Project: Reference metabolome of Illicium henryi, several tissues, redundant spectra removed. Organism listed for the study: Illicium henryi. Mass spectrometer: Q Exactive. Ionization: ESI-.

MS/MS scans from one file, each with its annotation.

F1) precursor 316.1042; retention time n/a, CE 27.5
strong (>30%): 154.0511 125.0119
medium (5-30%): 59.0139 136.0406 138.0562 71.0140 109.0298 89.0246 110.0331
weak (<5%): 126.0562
C13H18NO8-; most likely C13H19NO8 as [M-H]-. No structure assigned. (p = 0.76).
Annotated peaks: 154.0511 C7H8NO3-; 138.0562 C7H8NO2-; 136.0406 C7H6NO2-; 126.0562 C6H8NO2-; 125.0119 C5H3NO3-•; 109.0298 C6H5O2-; 89.0246 C3H5O3-; 71.0140 C3H3O2-; 59.0139 C2H3O2-

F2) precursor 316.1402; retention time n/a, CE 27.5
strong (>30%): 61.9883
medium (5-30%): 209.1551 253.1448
The ion is C14H22NO7-. (p = 0.91).
Annotated peaks: 209.1551 C13H21O2-

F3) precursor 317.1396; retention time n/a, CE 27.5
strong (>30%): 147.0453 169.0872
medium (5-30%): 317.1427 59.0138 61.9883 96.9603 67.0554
Ion formula probably C18H21O5-. (p = 0.88).
Annotated peaks: 317.1427 C18H21O5- precursor; 169.0872 C9H13O3-; 147.0453 C9H7O2-; 67.0554 C5H7-; 59.0138 C2H3O2-

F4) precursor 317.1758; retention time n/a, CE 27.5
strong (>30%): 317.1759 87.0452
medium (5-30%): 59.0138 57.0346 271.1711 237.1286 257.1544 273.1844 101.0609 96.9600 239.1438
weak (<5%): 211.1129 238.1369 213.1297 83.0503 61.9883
The ion is C19H25O4-. (p = 0.99).
Annotated peaks: 317.1759 C19H25O4- precursor; 271.1711 C18H23O2-; 257.1544 C17H21O2-; 239.1438 C17H19O-; 237.1286 C17H17O-; 211.1129 C15H15O-; 101.0609 C5H9O2-; 87.0452 C4H7O2-; 59.0138 C2H3O2-; 57.0346 C3H5O-

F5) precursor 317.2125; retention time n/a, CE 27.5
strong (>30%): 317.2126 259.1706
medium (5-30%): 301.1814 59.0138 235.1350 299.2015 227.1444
C20H29O3-; most likely C20H30O3 as [M-H]-. No structure assigned. (p = 0.86).
Annotated peaks: 317.2126 C20H29O3- precursor; 301.1814 C19H25O3-; 299.2015 C20H27O2-; 259.1706 C17H23O2-; 235.1350 C14H19O3-; 227.1444 C16H19O-; 59.0138 C2H3O2-

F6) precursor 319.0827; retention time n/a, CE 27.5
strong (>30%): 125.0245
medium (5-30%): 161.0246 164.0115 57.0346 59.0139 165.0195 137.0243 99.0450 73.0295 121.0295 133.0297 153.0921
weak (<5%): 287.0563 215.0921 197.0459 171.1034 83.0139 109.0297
C16H15O7-; most likely C16H16O7 as [M-H]-. No structure assigned. (p = 0.97).
Annotated peaks: 287.0563 C15H11O6-; 197.0459 C9H9O5-; 165.0195 C8H5O4-; 161.0246 C9H5O3-; 137.0243 C7H5O3-; 133.0297 C8H5O2-; 125.0245 C6H5O3-; 121.0295 C7H5O2-; 99.0450 C5H7O2-; 73.0295 C3H5O2-; 59.0139 C2H3O2-; 57.0346 C3H5O-
Ranked candidates for C16H16O7 [M-H]-: 19% COC1(O)Cc2c(O)cc(O)cc2OC1c1ccc(O)c(O)c1; 17% COC1(c2ccc(O)c(O)c2)Oc2cc(O)cc(O)c2CC1O; 4% COC1(O)c2ccc(O)cc2OC(c2ccc(O)c(O)c2)C1O; 60% none of these

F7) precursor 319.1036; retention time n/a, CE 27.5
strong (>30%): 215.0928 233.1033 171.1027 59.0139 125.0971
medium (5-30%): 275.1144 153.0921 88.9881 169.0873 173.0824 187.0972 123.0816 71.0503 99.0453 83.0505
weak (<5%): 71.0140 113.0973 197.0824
C13H19O9-; most likely C13H20O9 as [M-H]-. No structure assigned. Class: Carboxylic acids and derivatives. (p = 0.98).
Annotated peaks: 275.1144 C12H19O7-; 233.1033 C10H17O6-; 215.0928 C10H15O5-; 187.0972 C9H15O4-; 173.0824 C8H13O4-; 171.1027 C9H15O3-; 169.0873 C9H13O3-; 153.0921 C9H13O2-; 125.0971 C8H13O-; 123.0816 C8H11O-; 99.0453 C5H7O2-; 88.9881 C2HO4-; 83.0505 C5H7O-; 71.0503 C4H7O-; 59.0139 C2H3O2-

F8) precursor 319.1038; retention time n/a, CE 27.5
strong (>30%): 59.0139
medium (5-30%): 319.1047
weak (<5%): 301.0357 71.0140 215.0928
The ion is C13H19O9-. (p = 1.00).
Annotated peaks: 319.1047 C13H19O9- precursor; 71.0140 C3H3O2-; 59.0139 C2H3O2-

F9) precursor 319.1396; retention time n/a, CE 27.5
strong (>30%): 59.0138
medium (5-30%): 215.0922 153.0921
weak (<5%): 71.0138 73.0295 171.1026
The ion is C14H23O8-. (p = 0.98).
Annotated peaks: 215.0922 C10H15O5-; 153.0921 C9H13O2-; 73.0295 C3H5O2-; 71.0138 C3H3O2-; 59.0138 C2H3O2-

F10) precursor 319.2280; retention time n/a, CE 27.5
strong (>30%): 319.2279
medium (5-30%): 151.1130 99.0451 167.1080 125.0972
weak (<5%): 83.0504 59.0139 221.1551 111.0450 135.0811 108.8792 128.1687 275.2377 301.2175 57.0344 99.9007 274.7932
The ion is C20H31O3-. (p = 1.00).
Annotated peaks: 319.2279 C20H31O3- precursor; 221.1551 C14H21O2-; 167.1080 C10H15O2-; 151.1130 C10H15O-; 135.0811 C9H11O-; 125.0972 C8H13O-; 111.0450 C6H7O2-; 99.0451 C5H7O2-; 83.0504 C5H7O-; 59.0139 C2H3O2-

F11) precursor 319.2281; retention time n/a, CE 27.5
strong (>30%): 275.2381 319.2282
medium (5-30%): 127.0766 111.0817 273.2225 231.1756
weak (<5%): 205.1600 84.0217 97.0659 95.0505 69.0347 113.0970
The ion is C20H31O3-. (p = 1.00).
Annotated peaks: 319.2282 C20H31O3- precursor; 275.2381 C19H31O-; 273.2225 C19H29O-; 231.1756 C16H23O-; 205.1600 C14H21O-; 127.0766 C7H11O2-; 111.0817 C7H11O-; 97.0659 C6H9O-

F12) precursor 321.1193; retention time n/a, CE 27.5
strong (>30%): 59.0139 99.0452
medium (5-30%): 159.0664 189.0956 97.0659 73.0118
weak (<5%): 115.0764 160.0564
The ion is C13H21O9-. (p = 0.96).
Annotated peaks: 159.0664 C7H11O4-; 115.0764 C6H11O2-; 99.0452 C5H7O2-; 97.0659 C6H9O-; 59.0139 C2H3O2-

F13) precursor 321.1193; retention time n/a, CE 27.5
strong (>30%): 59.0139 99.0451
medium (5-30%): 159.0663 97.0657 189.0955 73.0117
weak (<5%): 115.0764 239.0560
The ion is C13H21O9-. (p = 0.96).
Annotated peaks: 159.0663 C7H11O4-; 99.0451 C5H7O2-; 97.0657 C6H9O-; 59.0139 C2H3O2-

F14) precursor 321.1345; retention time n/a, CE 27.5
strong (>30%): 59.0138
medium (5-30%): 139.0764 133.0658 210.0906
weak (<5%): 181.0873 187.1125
C17H21O6-; most likely C17H22O6 as [M-H]-. No structure assigned. (p = 0.99).
Annotated peaks: 139.0764 C8H11O2-; 133.0658 C9H9O-; 59.0138 C2H3O2-

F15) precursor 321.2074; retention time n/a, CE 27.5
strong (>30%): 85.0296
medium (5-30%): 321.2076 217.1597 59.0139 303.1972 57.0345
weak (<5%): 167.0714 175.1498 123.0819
C19H29O4-; most likely C19H30O4 as [M-H]-. No structure assigned. (p = 0.99).
Annotated peaks: 321.2076 C19H29O4- precursor; 303.1972 C19H27O3-; 217.1597 C15H21O-; 167.0714 C9H11O3-; 85.0296 C4H5O2-; 59.0139 C2H3O2-; 57.0345 C3H5O-
Ranked candidates for C19H30O4 [M-H]-: 36% monacolin L acid, CC1C=C2C=CC(C)C(CCC(O)CC(O)CC(=O)O)C2CC1; 64% none of these

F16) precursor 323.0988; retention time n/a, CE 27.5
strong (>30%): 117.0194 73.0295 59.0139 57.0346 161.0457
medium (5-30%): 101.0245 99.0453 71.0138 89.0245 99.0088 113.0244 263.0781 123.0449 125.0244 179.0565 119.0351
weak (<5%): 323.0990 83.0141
The ion is C12H19O10-. (p = 1.00).
Annotated peaks: 323.0990 C12H19O10- precursor; 263.0781 C10H15O8-; 179.0565 C6H11O6-; 161.0457 C6H9O5-; 125.0244 C6H5O3-; 123.0449 C7H7O2-; 119.0351 C4H7O4-; 117.0194 C4H5O4-; 113.0244 C5H5O3-; 101.0245 C4H5O3-; 99.0453 C5H7O2-; 99.0088 C4H3O3-; 89.0245 C3H5O3-; 83.0141 C4H3O2-; 73.0295 C3H5O2-; 71.0138 C3H3O2-; 59.0139 C2H3O2-; 57.0346 C3H5O-

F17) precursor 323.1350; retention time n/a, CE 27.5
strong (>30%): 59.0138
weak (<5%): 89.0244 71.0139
The ion is C13H23O9-. (p = 1.00).
Annotated peaks: 59.0138 C2H3O2-

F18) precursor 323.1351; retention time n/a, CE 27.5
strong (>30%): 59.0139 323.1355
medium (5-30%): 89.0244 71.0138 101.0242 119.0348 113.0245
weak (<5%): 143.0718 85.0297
C13H23O9-; most likely C13H24O9 as [M-H]-. No structure assigned. (p = 0.96).
Annotated peaks: 323.1355 C13H23O9- precursor; 143.0718 C7H11O3-; 119.0348 C4H7O4-; 113.0245 C5H5O3-; 101.0242 C4H5O3-; 89.0244 C3H5O3-; 85.0297 C4H5O2-; 71.0138 C3H3O2-; 59.0139 C2H3O2-

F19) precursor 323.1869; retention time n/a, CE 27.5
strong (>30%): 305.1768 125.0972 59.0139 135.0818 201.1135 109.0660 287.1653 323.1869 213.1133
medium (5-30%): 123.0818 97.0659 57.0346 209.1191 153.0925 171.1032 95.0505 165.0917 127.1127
C18H27O5-; most likely C18H28O5 as [M-H]-. No structure assigned. (p = 0.99).
Annotated peaks: 323.1869 C18H27O5- precursor; 305.1768 C18H25O4-; 287.1653 C18H23O3-; 213.1133 C11H17O4-; 209.1191 C12H17O3-; 201.1135 C10H17O4-; 171.1032 C9H15O3-; 165.0917 C10H13O2-; 153.0925 C9H13O2-; 135.0818 C9H11O-; 127.1127 C8H15O-; 125.0972 C8H13O-; 123.0818 C8H11O-; 109.0660 C7H9O-; 97.0659 C6H9O-; 95.0505 C6H7O-; 59.0139 C2H3O2-; 57.0346 C3H5O-

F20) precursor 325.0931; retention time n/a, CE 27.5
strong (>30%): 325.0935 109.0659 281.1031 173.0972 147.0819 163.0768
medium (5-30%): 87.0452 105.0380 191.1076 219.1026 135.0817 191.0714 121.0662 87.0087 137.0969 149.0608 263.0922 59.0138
C15H17O8-; most likely C15H18O8 as [M-H]-. No structure assigned. (p = 0.97).
Annotated peaks: 325.0935 C15H17O8- precursor; 281.1031 C14H17O6-; 263.0922 C14H15O5-; 219.1026 C13H15O3-; 191.1076 C12H15O2-; 191.0714 C11H11O3-; 173.0972 C12H13O-; 163.0768 C10H11O2-; 149.0608 C9H9O2-; 147.0819 C10H11O-; 137.0969 C9H13O-; 135.0817 C9H11O-; 121.0662 C8H9O-; 109.0659 C7H9O-; 87.0452 C4H7O2-; 87.0087 C3H3O3-; 59.0138 C2H3O2-
Ranked candidates for C15H18O8 [M-H]-: 16% Neoliacinic acid, CC1=CC(=O)C(O)(C(C)C(=O)O)C2OC(=O)C3(O)CCC1OC23; 4% CC1C2CC3(C(=O)C(=O)O2)C(C)(O)C(O)CC3(O)C12COC2=O (in silico); 80% none of these

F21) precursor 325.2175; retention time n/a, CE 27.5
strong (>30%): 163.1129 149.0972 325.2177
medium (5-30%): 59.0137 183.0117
C22H29O2-; most likely C22H30O2 as [M-H]-. No structure assigned. (p = 1.00).
Annotated peaks: 325.2177 C22H29O2- precursor; 163.1129 C11H15O-; 149.0972 C10H13O-; 59.0137 C2H3O2-
Ranked candidates for C22H30O2 [M-H]-: 19% Cc1cc(Cc2cc(C)cc(C(C)(C)C)c2O)c(O)c(C(C)C)c1; 5% Cc1cc(Cc2cccc(C(C)(C)C)c2O)c(O)c(C(C)(C)C)c1; 4% Cc1cc(Cc2cc(C(C)(C)C)ccc2O)c(O)c(C(C)(C)C)c1; 3% Cc1cc(O)c(C(C)C)cc1Cc1cc(C(C)(C)C)c(O)cc1C; 3% Cc1cc(C(C)(C)C)cc(Cc2cc(C(C)(C)C)ccc2O)c1O (in silico); 66% none of these

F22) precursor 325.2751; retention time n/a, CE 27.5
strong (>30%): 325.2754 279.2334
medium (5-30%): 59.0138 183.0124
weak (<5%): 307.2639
C20H37O3-; most likely C20H38O3 as [M-H]-. No structure assigned. (p = 0.85).
Annotated peaks: 325.2754 C20H37O3- precursor; 279.2334 C18H31O2-; 59.0138 C2H3O2-
Ranked candidates for C20H38O3 [M-H]-: 20% 3-ethoxyoctadec-11-enoic acid, CCCCCCC=CCCCCCCCC(CC(=O)O)OCC; 6% 18-ethoxyoctadec-9-enoic acid, CCOCCCCCCCCC=CCCCCCCCC(=O)O; 74% none of these

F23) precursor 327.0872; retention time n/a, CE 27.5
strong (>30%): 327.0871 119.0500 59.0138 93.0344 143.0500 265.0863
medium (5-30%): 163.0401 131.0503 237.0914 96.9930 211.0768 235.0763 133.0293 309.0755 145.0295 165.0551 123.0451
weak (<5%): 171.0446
The ion is C18H15O6-. (p = 1.00).
Annotated peaks: 327.0871 C18H15O6- precursor; 235.0763 C16H11O2-; 211.0768 C14H11O2-; 171.0446 C11H7O2-; 165.0551 C9H9O3-; 163.0401 C9H7O3-; 145.0295 C9H5O2-; 143.0500 C10H7O-; 133.0293 C8H5O2-; 131.0503 C9H7O-; 123.0451 C7H7O2-; 119.0500 C8H7O-; 96.9930 C4HO3-; 93.0344 C6H5O-; 59.0138 C2H3O2-

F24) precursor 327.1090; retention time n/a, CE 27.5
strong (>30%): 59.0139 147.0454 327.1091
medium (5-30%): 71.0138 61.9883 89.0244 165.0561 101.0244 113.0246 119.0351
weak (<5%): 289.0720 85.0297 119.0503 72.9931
The ion is C15H19O8-. (p = 1.00).
Annotated peaks: 327.1091 C15H19O8- precursor; 165.0561 C9H9O3-; 147.0454 C9H7O2-; 119.0503 C8H7O-; 119.0351 C4H7O4-; 113.0246 C5H5O3-; 101.0244 C4H5O3-; 89.0244 C3H5O3-; 85.0297 C4H5O2-; 72.9931 C2HO3-; 71.0138 C3H3O2-; 59.0139 C2H3O2-

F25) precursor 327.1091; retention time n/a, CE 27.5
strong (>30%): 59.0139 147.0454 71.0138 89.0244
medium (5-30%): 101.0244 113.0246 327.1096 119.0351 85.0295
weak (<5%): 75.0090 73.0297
C15H19O8-; most likely C15H20O8 as [M-H]-. No structure assigned. (p = 0.98).
Annotated peaks: 327.1096 C15H19O8- precursor; 147.0454 C9H7O2-; 119.0351 C4H7O4-; 113.0246 C5H5O3-; 101.0244 C4H5O3-; 89.0244 C3H5O3-; 85.0295 C4H5O2-; 71.0138 C3H3O2-; 59.0139 C2H3O2-
Ranked candidates for C15H20O8 [M-H]-: 22% O=C(O)C(Cc1ccccc1)OC1OC(CO)C(O)C(O)C1O (in silico); 78% none of these

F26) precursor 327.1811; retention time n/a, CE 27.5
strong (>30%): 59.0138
C17H27O6-; most likely C17H28O6 as [M-H]-. No structure assigned. (p = 0.90).
Annotated peaks: 59.0138 C2H3O2-

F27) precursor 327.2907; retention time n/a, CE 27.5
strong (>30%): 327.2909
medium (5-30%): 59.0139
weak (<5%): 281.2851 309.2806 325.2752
The ion is C20H39O3-. (p = 1.00).
Annotated peaks: 327.2909 C20H39O3- precursor; 309.2806 C20H37O2-; 281.2851 C19H37O-; 59.0139 C2H3O2-

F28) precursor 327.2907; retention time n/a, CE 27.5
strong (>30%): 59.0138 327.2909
The ion is C20H39O3-. (p = 0.95).
Annotated peaks: 327.2909 C20H39O3- precursor; 59.0138 C2H3O2-

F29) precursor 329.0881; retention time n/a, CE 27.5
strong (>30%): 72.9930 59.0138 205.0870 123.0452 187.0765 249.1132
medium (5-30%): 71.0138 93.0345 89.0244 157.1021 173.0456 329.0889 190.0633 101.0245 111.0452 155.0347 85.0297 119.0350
C14H17O9-; most likely C14H18O9 as [M-H]-. No structure assigned. (p = 0.85).
Annotated peaks: 329.0889 C14H17O9- precursor; 205.0870 C12H13O3-; 190.0633 C11H10O3-•; 187.0765 C12H11O2-; 173.0456 C7H9O5-; 155.0347 C7H7O4-; 123.0452 C7H7O2-; 119.0350 C4H7O4-; 111.0452 C6H7O2-; 101.0245 C4H5O3-; 93.0345 C6H5O-; 89.0244 C3H5O3-; 85.0297 C4H5O2-; 72.9930 C2HO3-; 71.0138 C3H3O2-; 59.0138 C2H3O2-
